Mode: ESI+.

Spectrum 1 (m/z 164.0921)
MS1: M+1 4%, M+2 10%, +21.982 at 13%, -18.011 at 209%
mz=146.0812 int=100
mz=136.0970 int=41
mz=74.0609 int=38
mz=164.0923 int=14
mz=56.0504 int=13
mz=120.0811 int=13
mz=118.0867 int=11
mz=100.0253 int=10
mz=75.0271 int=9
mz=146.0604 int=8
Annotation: Ion C6H14NO4+, likely [M+H]+ of C6H13NO4; structure open. Estimated probability 0.97. RT = 6.4 min.
Peaks:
- 56.0504 C3H6N+
- 74.0609 C3H8NO+ (C3H6O3 lost)
- 118.0867 C5H12NO2+ (CH2O2 lost)
- 136.0970 C5H14NO3+ (CO lost)
- 146.0812 C6H12NO3+ (H2O lost)
- 164.0923 C6H14NO4+ precursor
Candidates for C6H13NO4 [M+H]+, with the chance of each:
- N-(2,3-dihydroxypropyl)-N-(2-hydroxyethyl)formamide, O=CN(CCO)CC(O)CO, p=0.28
- none of these, p=0.72

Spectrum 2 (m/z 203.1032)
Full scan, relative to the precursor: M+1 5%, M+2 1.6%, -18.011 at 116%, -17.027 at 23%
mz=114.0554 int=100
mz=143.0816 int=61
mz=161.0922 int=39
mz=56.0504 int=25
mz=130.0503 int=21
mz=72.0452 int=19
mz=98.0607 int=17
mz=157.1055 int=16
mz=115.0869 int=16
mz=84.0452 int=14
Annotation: Ion C8H15N2O4+, likely [M+H]+ of C8H14N2O4; structure open. Estimated probability 0.91. RT = 6.5 min.
Peaks:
- 56.0504 C3H6N+
- 72.0452 C3H6NO+
- 84.0452 C4H6NO+
- 98.0607 C5H8NO+
- 114.0554 C5H8NO2+ (C3H7NO2 lost)
- 115.0869 C5H11N2O+ (C3H4O3 lost)
- 130.0503 C5H8NO3+ (C3H7NO lost)
- 143.0816 C6H11N2O2+ (C2H4O2 lost)
- 161.0922 C6H13N2O3+ (C2H2O lost)
Candidates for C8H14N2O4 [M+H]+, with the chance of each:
- 2-(3-acetamidopropanoylamino)propanoic acid, CC(=O)NCCC(=O)NC(C)C(=O)O (in silico), p=0.14
- none of these, p=0.86

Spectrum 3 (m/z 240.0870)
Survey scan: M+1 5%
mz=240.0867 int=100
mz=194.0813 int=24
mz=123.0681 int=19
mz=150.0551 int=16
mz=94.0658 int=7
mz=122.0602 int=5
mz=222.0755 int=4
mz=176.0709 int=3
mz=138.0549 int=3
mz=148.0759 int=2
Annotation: Ion C11H14NO5+, likely [M+H]+ of C11H13NO5; structure open. Estimated probability 0.82. RT = 6.7 min.
Peaks:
- 94.0658 C6H8N+
- 122.0602 C7H8NO+
- 123.0681 C7H9NO+•
- 138.0549 C7H8NO2+
- 148.0759 C9H10NO+ (C2H4O4 lost)
- 150.0551 C8H8NO2+ (C3H6O3 lost)
- 176.0709 C10H10NO2+ (CH2O2 + H2O lost)
- 194.0813 C10H12NO3+ (CH2O2 lost)
- 222.0755 C11H12NO4+ (H2O lost)
- 240.0867 C11H14NO5+ precursor

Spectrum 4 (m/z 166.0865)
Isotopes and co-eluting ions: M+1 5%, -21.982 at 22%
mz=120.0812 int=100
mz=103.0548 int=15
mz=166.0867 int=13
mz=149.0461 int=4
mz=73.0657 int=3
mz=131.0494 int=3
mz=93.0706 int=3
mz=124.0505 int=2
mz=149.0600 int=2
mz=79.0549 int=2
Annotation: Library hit: Phenylalanine; C9H11NO2; [M+H]+; NC(Cc1ccccc1)C(=O)O. Stereochemistry is not determined. RT = 6.7 min.
Peaks:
- 79.0549 C6H7+ (C3H5NO2 lost)
- 93.0706 C7H9+ (C2H3NO2 lost)
- 103.0548 C8H7+ (CH5NO2 lost)
- 120.0812 C8H10N+ (CH2O2 lost)
- 131.0494 C9H7O+ (H2O + NH3 lost)
- 149.0600 C9H9O2+ (NH3 lost)
- 166.0867 C9H12NO2+ precursor

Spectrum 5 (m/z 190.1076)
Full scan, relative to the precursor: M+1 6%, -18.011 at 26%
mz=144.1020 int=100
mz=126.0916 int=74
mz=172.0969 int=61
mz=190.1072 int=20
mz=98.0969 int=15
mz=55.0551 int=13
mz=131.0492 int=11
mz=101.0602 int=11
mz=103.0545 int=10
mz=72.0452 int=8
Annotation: Composition C8H16NO4+; not identified further. Estimated probability 1.00. RT = 6.9 min.
Peaks:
- 55.0551 C4H7+
- 72.0452 C3H6NO+
- 98.0969 C6H12N+ (C2H4O4 lost)
- 101.0602 C5H9O2+ (C3H7NO2 lost)
- 126.0916 C7H12NO+ (CH2O2 + H2O lost)
- 144.1020 C7H14NO2+ (CH2O2 lost)
- 172.0969 C8H14NO3+ (H2O lost)
- 190.1072 C8H16NO4+ precursor

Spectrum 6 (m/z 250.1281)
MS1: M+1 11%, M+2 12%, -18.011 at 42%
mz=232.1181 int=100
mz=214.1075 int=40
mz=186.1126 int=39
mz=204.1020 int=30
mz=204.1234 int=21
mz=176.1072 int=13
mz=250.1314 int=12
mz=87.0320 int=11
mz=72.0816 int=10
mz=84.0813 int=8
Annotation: Ion C10H20NO6+, likely [M+H]+ of C10H19NO6; structure open. Estimated probability 0.95. RT = 7.0 min.
Peaks:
- 72.0816 C4H10N+
- 84.0813 C5H10N+
- 186.1126 C9H16NO3+ (CH2O2 + H2O lost)
- 204.1234 C9H18NO4+ (CH2O2 lost)
- 214.1075 C10H16NO4+ (2 H2O lost)
- 232.1181 C10H18NO5+ (H2O lost)
- 250.1314 C10H20NO6+ precursor
Candidates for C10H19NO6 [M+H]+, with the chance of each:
- CC(C)C(NCC1(O)OCC(O)C1O)C(=O)O (in silico), p=0.14
- CC(C)C(NCC(=O)C(O)C(O)CO)C(=O)O, p=0.13
- O=C(O)CCCCNCC1(O)OCC(O)C1O, p=0.04
- none of these, p=0.69

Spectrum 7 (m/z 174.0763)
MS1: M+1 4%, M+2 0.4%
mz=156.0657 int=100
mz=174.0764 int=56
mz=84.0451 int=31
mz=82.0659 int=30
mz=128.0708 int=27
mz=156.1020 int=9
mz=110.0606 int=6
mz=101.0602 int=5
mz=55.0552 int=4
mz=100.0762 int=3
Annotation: Ion C7H12NO4+, likely [M+H]+ of C7H11NO4; structure open. Estimated probability 0.70. RT = 7.3 min.
Peaks:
- 82.0659 C5H8N+ (C2H4O4 lost)
- 84.0451 C4H6NO+ (C3H6O3 lost)
- 101.0602 C5H9O2+ (C2H3NO2 lost)
- 110.0606 C6H8NO+ (CH2O2 + H2O lost)
- 128.0708 C6H10NO2+ (CH2O2 lost)
- 156.0657 C7H10NO3+ (H2O lost)
- 174.0764 C7H12NO4+ precursor
Candidates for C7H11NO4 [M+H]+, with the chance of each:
- 1-(2-hydroxyethyl)-5-oxopyrrolidine-2-carboxylic acid, O=C(O)C1CCC(=O)N1CCO, p=0.17
- 4-amino-5,6-dioxoheptanoic acid, CC(=O)C(=O)C(N)CCC(=O)O, p=0.04
- CC(=O)C(=O)NCCCC(=O)O (in silico), p=0.03
- none of these, p=0.76

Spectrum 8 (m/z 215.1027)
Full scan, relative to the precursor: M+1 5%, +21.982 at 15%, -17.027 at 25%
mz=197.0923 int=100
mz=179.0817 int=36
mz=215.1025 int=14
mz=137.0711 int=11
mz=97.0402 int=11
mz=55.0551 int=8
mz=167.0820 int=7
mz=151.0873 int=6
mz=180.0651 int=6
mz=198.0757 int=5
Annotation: Ion C9H15N2O4+, likely [M+H]+ of C9H14N2O4; structure open. Estimated probability 0.87. RT = 7.9 min.
Peaks:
- 55.0551 C4H7+
- 97.0402 C4H5N2O+
- 137.0711 C7H9N2O+ (C2H6O3 lost)
- 151.0873 C8H11N2O+ (CH2O2 + H2O lost)
- 167.0820 C8H11N2O2+ (CH4O2 lost)
- 179.0817 C9H11N2O2+ (2 H2O lost)
- 180.0651 C9H10NO3+ (H2O + NH3 lost)
- 197.0923 C9H13N2O3+ (H2O lost)
- 198.0757 C9H12NO4+ (NH3 lost)
- 215.1025 C9H15N2O4+ precursor
Candidates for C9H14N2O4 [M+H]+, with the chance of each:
- O=C(O)CCCC1OCC2NC(=O)NC21 (in silico), p=0.09
- O=C1NC(O)C=CN1C1CCC(CO)O1, p=0.04
- O=C(O)CCC1(C2CC2)NC(O)NC1=O, p=0.03
- none of these, p=0.84

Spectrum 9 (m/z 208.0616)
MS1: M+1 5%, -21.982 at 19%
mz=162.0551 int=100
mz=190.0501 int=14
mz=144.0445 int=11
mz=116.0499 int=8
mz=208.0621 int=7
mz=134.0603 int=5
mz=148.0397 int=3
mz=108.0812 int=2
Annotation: Ion C10H10NO4+, likely [M+H]+ of C10H9NO4; structure open. Likely class: Indoles and derivatives. Estimated probability 0.97. RT = 7.9 min.
Peaks:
- 116.0499 C8H6N+ (C2H4O4 lost)
- 134.0603 C8H8NO+ (C2H2O3 lost)
- 144.0445 C9H6NO+ (CH2O2 + H2O lost)
- 162.0551 C9H8NO2+ (CH2O2 lost)
- 190.0501 C10H8NO3+ (H2O lost)
- 208.0621 C10H10NO4+ precursor
Candidates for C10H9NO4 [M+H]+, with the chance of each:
- 2-(7-hydroxy-2-oxo-1,3-dihydroindol-3-yl)acetic acid, O=C(O)CC1C(=O)Nc2c(O)cccc21, p=0.14
- 2-(6-hydroxy-2-oxo-1,3-dihydroindol-3-yl)acetic acid, O=C(O)CC1C(=O)Nc2cc(O)ccc21, p=0.05
- 2-(5-hydroxy-2-oxo-1,3-dihydroindol-3-yl)acetic acid, O=C(O)CC1C(=O)Nc2ccc(O)cc21 (in silico), p=0.03
- none of these, p=0.78

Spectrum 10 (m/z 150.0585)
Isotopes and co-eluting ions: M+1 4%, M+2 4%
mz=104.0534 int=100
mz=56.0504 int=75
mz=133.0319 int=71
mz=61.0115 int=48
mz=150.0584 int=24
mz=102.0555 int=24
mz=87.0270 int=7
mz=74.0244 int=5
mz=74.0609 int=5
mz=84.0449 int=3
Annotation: Methionine, C5H11NO2S, [M+H]+, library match (level 2). SMILES OC(=O)C(N)CCSC. RT = 8.1 min.
Peaks:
- 56.0504 C3H6N+ (C2H6O2S lost)
- 61.0115 C2H5S+ (C3H7NO2 lost)
- 74.0244 C2H4NO2+ (C3H8S lost)
- 74.0609 C3H8NO+ (C2H4OS lost)
- 84.0449 C4H6NO+ (CH6OS lost)
- 87.0270 C4H7S+ (CH5NO2 lost)
- 102.0555 C4H8NO2+ (CH4S lost)
- 104.0534 C4H10NS+ (CH2O2 lost)
- 133.0319 C5H9O2S+ (NH3 lost)
- 150.0584 C5H12NO2S+ precursor

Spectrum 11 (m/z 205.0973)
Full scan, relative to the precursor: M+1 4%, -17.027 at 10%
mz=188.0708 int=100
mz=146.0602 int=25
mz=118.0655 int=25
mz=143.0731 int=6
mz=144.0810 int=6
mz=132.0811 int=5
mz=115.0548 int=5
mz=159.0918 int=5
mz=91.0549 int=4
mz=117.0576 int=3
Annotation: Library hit: Tryptophan; C11H12N2O2; [M+H]+; NC(Cc1c[nH]c2ccccc12)C(=O)O. RT = 8.1 min.
Peaks:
- 91.0549 C7H7+
- 115.0548 C9H7+ (C2H6N2O2 lost)
- 118.0655 C8H8N+ (piece *c1c[nH]c2ccccc12)
- 132.0811 C9H10N+ (piece *Cc1c[nH]c2ccccc12)
- 144.0810 C10H10N+ (CH3NO2 lost)
- 146.0602 C9H8NO+ (C2H5NO lost)
- 159.0918 C10H11N2+ tryptophan immonium
- 188.0708 C11H10NO2+ (NH3 lost)

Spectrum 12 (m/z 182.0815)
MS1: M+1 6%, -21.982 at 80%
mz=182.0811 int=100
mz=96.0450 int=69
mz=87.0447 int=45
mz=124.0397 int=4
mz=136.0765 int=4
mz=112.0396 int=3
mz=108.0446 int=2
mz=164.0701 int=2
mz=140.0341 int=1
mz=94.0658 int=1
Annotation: Composition C9H12NO3+; not identified further. Estimated probability 0.99. RT = 8.2 min.
Peaks:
- 87.0447 C4H7O2+ (C5H5NO lost)
- 96.0450 C5H6NO+ (C4H6O2 lost)
- 124.0397 C6H6NO2+ (C3H6O lost)
- 136.0765 C8H10NO+ (CH2O2 lost)
- 182.0811 C9H12NO3+ precursor

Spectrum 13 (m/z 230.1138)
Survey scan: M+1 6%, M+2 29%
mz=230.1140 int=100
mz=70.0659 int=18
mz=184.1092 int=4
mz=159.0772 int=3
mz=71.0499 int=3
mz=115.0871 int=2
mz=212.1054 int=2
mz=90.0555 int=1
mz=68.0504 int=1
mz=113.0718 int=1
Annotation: Composition C9H16N3O4+; not identified further. Likely class: Carboxylic acids and derivatives. Estimated probability 0.99. RT = 8.2 min.
Peaks:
- 68.0504 C4H6N+
- 70.0659 C4H8N+
- 71.0499 C4H7O+
- 90.0555 C3H8NO2+
- 113.0718 C5H9N2O+
- 115.0871 C5H11N2O+
- 159.0772 C6H11N2O3+ (C3H5NO lost)
- 184.1092 C8H14N3O2+ (CH2O2 lost)
- 230.1140 C9H16N3O4+ precursor

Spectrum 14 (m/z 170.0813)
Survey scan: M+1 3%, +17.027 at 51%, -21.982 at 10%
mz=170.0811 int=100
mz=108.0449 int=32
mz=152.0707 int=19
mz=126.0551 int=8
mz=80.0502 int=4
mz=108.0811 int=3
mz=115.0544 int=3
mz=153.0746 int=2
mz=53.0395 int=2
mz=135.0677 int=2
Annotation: Ion C8H12NO3+, likely [M+H]+ of C8H11NO3; structure open. Estimated probability 0.85. RT = 8.2 min.
Peaks:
- 53.0395 C4H5+
- 80.0502 C5H6N+ (C3H6O3 lost)
- 108.0449 C6H6NO+ (C2H6O2 lost)
- 108.0811 C7H10N+ (CH2O3 lost)
- 126.0551 C6H8NO2+ (C2H4O lost)
- 152.0707 C8H10NO2+ (H2O lost)
- 170.0811 C8H12NO3+ precursor

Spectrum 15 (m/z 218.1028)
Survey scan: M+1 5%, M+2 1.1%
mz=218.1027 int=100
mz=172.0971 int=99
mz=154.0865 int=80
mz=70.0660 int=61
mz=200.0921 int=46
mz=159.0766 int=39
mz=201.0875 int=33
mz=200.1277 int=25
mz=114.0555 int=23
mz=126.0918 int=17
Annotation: Ion C9H16NO5+, likely [M+H]+ of C9H15NO5; structure open. Estimated probability 0.96. RT = 8.4 min.
Peaks:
- 70.0660 C4H8N+
- 114.0555 C5H8NO2+
- 126.0918 C7H12NO+ (C2H4O4 lost)
- 154.0865 C8H12NO2+ (CH2O2 + H2O lost)
- 172.0971 C8H14NO3+ (CH2O2 lost)
- 200.0921 C9H14NO4+ (H2O lost)
- 218.1027 C9H16NO5+ precursor

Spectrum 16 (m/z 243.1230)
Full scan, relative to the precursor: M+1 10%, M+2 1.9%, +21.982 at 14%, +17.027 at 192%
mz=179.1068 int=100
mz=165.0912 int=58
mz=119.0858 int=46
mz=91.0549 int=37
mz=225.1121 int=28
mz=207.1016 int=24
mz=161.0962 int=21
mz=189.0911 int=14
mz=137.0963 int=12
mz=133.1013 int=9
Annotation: Composition C12H19O5+; not identified further. Estimated probability 1.00. RT = 8.5 min.
Peaks:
- 91.0549 C7H7+
- 119.0858 C9H11+
- 133.1013 C10H13+
- 137.0963 C9H13O+
- 161.0962 C11H13O+ (CH6O4 lost)
- 165.0912 C10H13O2+ (C2H6O3 lost)
- 179.1068 C11H15O2+ (CH2O2 + H2O lost)
- 189.0911 C12H13O2+ (3 H2O lost)
- 207.1016 C12H15O3+ (2 H2O lost)
- 225.1121 C12H17O4+ (H2O lost)

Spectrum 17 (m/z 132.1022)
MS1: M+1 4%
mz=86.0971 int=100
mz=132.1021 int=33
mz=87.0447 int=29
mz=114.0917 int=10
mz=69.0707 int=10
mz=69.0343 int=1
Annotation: Ion C6H14NO2+, likely [M+H]+ of C6H13NO2; structure open. Estimated probability 0.87. RT = 8.6 min.
Peaks:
- 69.0707 C5H9+ (CH5NO2 lost)
- 86.0971 C5H12N+ (CH2O2 lost)
- 87.0447 C4H7O2+ (C2H7N lost)
- 114.0917 C6H12NO+ (H2O lost)
- 132.1021 C6H14NO2+ precursor

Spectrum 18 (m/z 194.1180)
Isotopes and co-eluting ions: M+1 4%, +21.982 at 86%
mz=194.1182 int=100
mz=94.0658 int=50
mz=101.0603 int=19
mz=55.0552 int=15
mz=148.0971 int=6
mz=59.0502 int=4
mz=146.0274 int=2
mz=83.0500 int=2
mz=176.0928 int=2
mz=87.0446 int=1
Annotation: Composition C11H16NO2+; not identified further. Estimated probability 0.99. RT = 8.8 min.
Peaks:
- 55.0552 C4H7+
- 59.0502 C3H7O+
- 94.0658 C6H8N+
- 101.0603 C5H9O2+ (C6H7N lost)
- 194.1182 C11H16NO2+ precursor
Candidates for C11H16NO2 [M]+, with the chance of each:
- 5-(2-methylpyridin-1-ium-1-yl)pentanoic acid, Cc1cccc[n+]1CCCCC(=O)O, p=0.30
- 5-(4-methylpyridin-1-ium-1-yl)pentanoic acid, Cc1cc[n+](CCCCC(=O)O)cc1, p=0.22
- Cc1ccc[n+](CCCCC(=O)O)c1 (in silico), p=0.04
- none of these, p=0.44

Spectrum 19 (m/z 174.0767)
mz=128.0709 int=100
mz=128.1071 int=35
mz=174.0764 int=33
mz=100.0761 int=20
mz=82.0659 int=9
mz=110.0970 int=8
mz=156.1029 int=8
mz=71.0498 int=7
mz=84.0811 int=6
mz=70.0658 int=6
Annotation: Ion C7H12NO4+, likely [M+H]+ of C7H11NO4; structure open. Estimated probability 0.91. RT = 8.8 min.
Peaks:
- 70.0658 C4H8N+
- 71.0498 C4H7O+
- 82.0659 C5H8N+ (C2H4O4 lost)
- 84.0811 C5H10N+ (C2H2O4 lost)
- 100.0761 C5H10NO+ (C2H2O3 lost)
- 128.0709 C6H10NO2+ (CH2O2 lost)
- 174.0764 C7H12NO4+ precursor
Candidates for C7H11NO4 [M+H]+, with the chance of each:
- 2,6-Piperidinedicarboxylic acid, O=C(O)C1CCCC(C(=O)O)N1, p=0.13
- none of these, p=0.87

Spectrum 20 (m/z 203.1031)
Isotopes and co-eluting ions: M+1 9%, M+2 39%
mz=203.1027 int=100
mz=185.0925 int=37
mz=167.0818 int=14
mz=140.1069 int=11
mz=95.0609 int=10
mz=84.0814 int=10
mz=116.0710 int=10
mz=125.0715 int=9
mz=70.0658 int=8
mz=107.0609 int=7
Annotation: Ion C8H15N2O4+, likely [M+H]+ of C8H14N2O4; structure open. Estimated probability 0.82. RT = 8.8 min.
Peaks:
- 70.0658 C4H8N+
- 84.0814 C5H10N+
- 95.0609 C5H7N2+
- 107.0609 C6H7N2+ (C2H8O4 lost)
- 116.0710 C5H10NO2+ (C3H5NO2 lost)
- 125.0715 C6H9N2O+ (C2H6O3 lost)
- 167.0818 C8H11N2O2+ (2 H2O lost)
- 185.0925 C8H13N2O3+ (H2O lost)
- 203.1027 C8H15N2O4+ precursor

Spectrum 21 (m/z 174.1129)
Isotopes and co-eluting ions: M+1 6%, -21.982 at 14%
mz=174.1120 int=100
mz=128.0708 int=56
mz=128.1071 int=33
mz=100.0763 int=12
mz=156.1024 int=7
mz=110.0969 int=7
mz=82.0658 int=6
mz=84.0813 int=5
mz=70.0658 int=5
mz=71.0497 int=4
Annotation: Ion C8H16NO3+, likely [M+H]+ of C8H15NO3; structure open. Likely class: Carboxylic acids and derivatives. Estimated probability 0.94. RT = 8.8 min.
Peaks:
- 70.0658 C4H8N+
- 71.0497 C4H7O+
- 82.0658 C5H8N+ (C3H8O3 lost)
- 84.0813 C5H10N+ (C3H6O3 lost)
- 100.0763 C5H10NO+ (C3H6O2 lost)
- 110.0969 C7H12N+ (CH2O2 + H2O lost)
- 128.0708 C6H10NO2+ (C2H6O lost)
- 128.1071 C7H14NO+ (CH2O2 lost)
- 156.1024 C8H14NO2+ (H2O lost)
- 174.1120 C8H16NO3+ precursor
Candidates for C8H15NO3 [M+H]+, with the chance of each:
- 1-(3-hydroxypropyl)pyrrolidine-2-carboxylic acid, O=C(O)C1CCCN1CCCO, p=0.35
- 1-(1-hydroxypropan-2-yl)pyrrolidine-2-carboxylic acid, CC(CO)N1CCCC1C(=O)O, p=0.04
- none of these, p=0.61

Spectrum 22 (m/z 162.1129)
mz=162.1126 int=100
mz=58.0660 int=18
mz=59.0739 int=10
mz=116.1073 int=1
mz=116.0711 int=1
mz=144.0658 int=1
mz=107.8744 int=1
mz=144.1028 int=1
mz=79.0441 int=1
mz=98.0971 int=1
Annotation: Composition C7H16NO3+; not identified further. Estimated probability 0.95. RT = 9.0 min.
Peaks:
- 58.0660 C3H8N+
- 116.0711 C5H10NO2+ (C2H6O lost)
- 116.1073 C6H14NO+ (CH2O2 lost)
- 144.1028 C7H14NO2+ (H2O lost)
- 162.1126 C7H16NO3+ precursor

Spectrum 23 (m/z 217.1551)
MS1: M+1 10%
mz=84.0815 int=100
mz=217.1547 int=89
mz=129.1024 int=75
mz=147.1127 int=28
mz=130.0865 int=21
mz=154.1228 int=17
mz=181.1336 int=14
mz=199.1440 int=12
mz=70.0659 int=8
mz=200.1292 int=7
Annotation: Putatively Lys-C4:0 (C10H20N2O3, [M+H]+): CCCC(=O)NC(CCCCN)C(=O)O The isomer C4:0 N-Acyl Lysine (CCCC(=O)NCCCCC(N)C(=O)O) fits about as well. RT = 9.0 min.
Peaks:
- 84.0815 C5H10N+
- 129.1024 C6H13N2O+ (C4H8O2 lost)
- 130.0865 C6H12NO2+ (C4H9NO lost)
- 147.1127 C6H15N2O2+ (C4H6O lost)
- 154.1228 C9H16NO+ (CH5NO2 lost)
- 181.1336 C10H17N2O+ (2 H2O lost)
- 199.1440 C10H19N2O2+ (H2O lost)
- 200.1292 C10H18NO3+ (NH3 lost)
- 217.1547 C10H21N2O3+ precursor

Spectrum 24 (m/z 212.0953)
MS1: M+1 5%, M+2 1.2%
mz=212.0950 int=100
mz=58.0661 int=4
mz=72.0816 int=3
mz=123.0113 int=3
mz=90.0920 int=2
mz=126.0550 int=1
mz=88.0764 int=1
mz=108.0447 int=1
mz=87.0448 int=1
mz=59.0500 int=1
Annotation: Composition C7H18NO4S+; not identified further. Estimated probability 1.00. RT = 9.0 min.
Peaks:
- 58.0661 C3H8N+
- 59.0500 C3H7O+
- 72.0816 C4H10N+
- 87.0448 C4H7O2+
- 88.0764 C4H10NO+
- 90.0920 C4H12NO+
- 108.0447 C6H6NO+
- 123.0113 C3H7O3S+ (C4H11NO lost)
- 126.0550 C6H8NO2+ (CH10O2S lost)
- 212.0950 C7H18NO4S+ precursor
Candidates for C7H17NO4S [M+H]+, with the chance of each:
- C[N+](C)(CCO)CCCS(=O)(=O)[O-], p=0.30
- none of these, p=0.70

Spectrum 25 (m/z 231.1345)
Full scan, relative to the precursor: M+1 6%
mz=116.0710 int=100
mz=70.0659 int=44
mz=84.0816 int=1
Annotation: Composition C10H19N2O4+; not identified further. Estimated probability 1.00. RT = 9.4 min.
Peaks:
- 70.0659 C4H8N+
- 116.0710 C5H10NO2+

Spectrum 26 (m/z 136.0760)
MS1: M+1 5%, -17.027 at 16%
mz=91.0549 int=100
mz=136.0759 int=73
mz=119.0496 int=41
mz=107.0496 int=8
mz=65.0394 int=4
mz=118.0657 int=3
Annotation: Composition C8H10NO+; not identified further. Estimated probability 1.00. RT = 9.5 min.
Peaks:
- 91.0549 C7H7+ (CH3NO lost)
- 107.0496 C7H7O+ (CH3N lost)
- 119.0496 C8H7O+ (NH3 lost)
- 136.0759 C8H10NO+ precursor

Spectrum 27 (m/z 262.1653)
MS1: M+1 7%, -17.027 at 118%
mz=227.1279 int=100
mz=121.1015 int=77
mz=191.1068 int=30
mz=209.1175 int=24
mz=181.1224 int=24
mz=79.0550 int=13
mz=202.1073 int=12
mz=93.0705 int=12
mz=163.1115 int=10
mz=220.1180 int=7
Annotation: Composition C12H24NO5+; not identified further. Estimated probability 1.00. RT = 9.6 min.
Peaks:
- 79.0550 C6H7+
- 93.0705 C7H9+
- 121.1015 C9H13+
- 163.1115 C11H15O+ (CH9NO4 lost)
- 181.1224 C11H17O2+ (CH7NO3 lost)
- 191.1068 C12H15O2+ (H9NO3 lost)
- 202.1073 C9H16NO4+ (C3H8O lost)
- 209.1175 C12H17O3+ (2 H2O + NH3 lost)
- 220.1180 C9H18NO5+ (C3H6 lost)
- 227.1279 C12H19O4+ (H2O + NH3 lost)

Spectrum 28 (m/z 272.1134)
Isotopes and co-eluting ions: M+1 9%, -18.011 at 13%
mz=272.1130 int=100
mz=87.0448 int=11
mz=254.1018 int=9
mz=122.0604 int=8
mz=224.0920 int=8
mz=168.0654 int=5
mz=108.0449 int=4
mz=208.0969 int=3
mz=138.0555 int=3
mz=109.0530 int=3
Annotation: Tentative composition C12H18NO6+. Estimated probability 0.71. RT = 9.6 min.
Peaks:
- 87.0448 C4H7O2+
- 108.0449 C6H6NO+
- 109.0530 C6H7NO+•
- 122.0604 C7H8NO+
- 138.0555 C7H8NO2+
- 168.0654 C8H10NO3+
- 208.0969 C11H14NO3+ (CH2O2 + H2O lost)
- 224.0920 C11H14NO4+ (CH4O2 lost)
- 254.1018 C12H16NO5+ (H2O lost)
- 272.1130 C12H18NO6+ precursor

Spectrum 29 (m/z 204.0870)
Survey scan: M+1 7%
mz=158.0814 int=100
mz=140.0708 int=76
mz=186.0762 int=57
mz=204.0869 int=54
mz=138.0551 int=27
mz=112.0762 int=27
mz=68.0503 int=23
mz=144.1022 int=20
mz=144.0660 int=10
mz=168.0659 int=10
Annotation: Composition C8H14NO5+; not identified further. Estimated probability 1.00. RT = 9.8 min.
Peaks:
- 68.0503 C4H6N+
- 112.0762 C6H10NO+ (C2H4O4 lost)
- 138.0551 C7H8NO2+ (CH6O3 lost)
- 140.0708 C7H10NO2+ (CH2O2 + H2O lost)
- 144.0660 C6H10NO3+ (C2H4O2 lost)
- 158.0814 C7H12NO3+ (CH2O2 lost)
- 168.0659 C8H10NO3+ (2 H2O lost)
- 186.0762 C8H12NO4+ (H2O lost)
- 204.0869 C8H14NO5+ precursor
Candidates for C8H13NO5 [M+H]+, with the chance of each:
- CC(C(=O)O)N1CC(O)CC1C(=O)O, p=0.07
- 2-(2-oxopropylamino)pentanedioic acid, CC(=O)CNC(CCC(=O)O)C(=O)O, p=0.03
- none of these, p=0.90

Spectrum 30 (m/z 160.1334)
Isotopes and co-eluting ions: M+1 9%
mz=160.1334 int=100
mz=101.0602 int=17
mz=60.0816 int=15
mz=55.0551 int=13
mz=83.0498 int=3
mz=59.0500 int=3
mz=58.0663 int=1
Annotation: Composition C8H18NO2+; not identified further. Estimated probability 1.00. RT = 9.9 min.
Peaks:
- 55.0551 C4H7+
- 59.0500 C3H7O+
- 60.0816 C3H10N+
- 83.0498 C5H7O+ (C3H11NO lost)
- 101.0602 C5H9O2+ (C3H9N lost)
- 160.1334 C8H18NO2+ precursor

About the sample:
Source: Homo sapiens
Mass spectrometer: Thermo Q Exactive HF hybrid Orbitrap
Clinical group: peanut allergic
Material: feces
Sample metadata: allergic infant: Allergic 8 yrs; chromatography: HILIC; SeQuant ZIC-pHILIC (150 x 2.1 mm,5um)
Data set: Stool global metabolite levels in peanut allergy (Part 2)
